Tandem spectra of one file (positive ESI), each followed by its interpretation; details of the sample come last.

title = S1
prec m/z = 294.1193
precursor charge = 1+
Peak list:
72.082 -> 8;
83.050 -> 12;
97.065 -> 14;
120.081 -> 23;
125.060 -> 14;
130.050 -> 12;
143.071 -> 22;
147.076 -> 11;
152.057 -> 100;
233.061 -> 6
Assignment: Ion C12H16N5O4+, likely [M+H]+ of C12H15N5O4; structure open. Confidence 0.93. Elutes at 224 s.
Annotated peaks: 72.082: C4H10N+; 83.050: C5H7O+; 97.065: C6H9O+; 120.081: C8H10N+; 125.060: C7H9O2+; 130.050: C5H8NO3+; 143.071: C7H11O3+; 147.076: C5H11N2O3+; 152.057: C5H6N5O+
Candidates for C12H15N5O4 [M+H]+, with the chance of each: O=C(O)CCCCCC(=O)Nc1nc2[nH]cnc2c(=O)[nH]1 (in silico): 0.14; CC(=O)C1CC(n2cnc3c(=O)[nH]c(N)nc32)OC1CO: 0.03; other: 0.83

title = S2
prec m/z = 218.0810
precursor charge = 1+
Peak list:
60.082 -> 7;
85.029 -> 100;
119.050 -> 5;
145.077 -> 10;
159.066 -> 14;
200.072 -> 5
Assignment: Ion formula probably C12H12NO3+. Confidence 0.68. Elutes at 245 s.
Annotated peaks: 85.029: C4H5O2+; 119.050: C8H7O+ (loss of C4H5NO2); 200.072: C12H10NO2+ (loss of H2O)

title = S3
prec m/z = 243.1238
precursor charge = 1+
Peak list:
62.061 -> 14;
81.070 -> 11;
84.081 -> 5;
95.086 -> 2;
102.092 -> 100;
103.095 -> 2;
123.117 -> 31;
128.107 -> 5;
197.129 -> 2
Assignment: C13H15N4O+ fits the precursor and fragments; [M+H]+ of C13H14N4O. Structure not assigned. Elutes at 323 s.
Annotated peaks: 62.061: C2H8NO+; 81.070: C6H9+; 84.081: C5H10N+

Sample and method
Organism: Caenorhabditis elegans
MS platform: Q Exactive HF
Preparation in this study: Methanol extraction of lyophilized worm pellets or spent medium; Vanquish UHPLC, Hypersil GOLD C18, water-acetonitrile with 0.1% formic acid; Q Exactive HF, positive mode, MS2 acquisition.
Method: MS2 acquisition: prm
Genotype: wild type (N2)
Material: worm body (endo-metabolome)
Dataset: Modular metabolite assembly in C. elegans depends on carboxylesterases and formation of lysosome-related organelles
Repository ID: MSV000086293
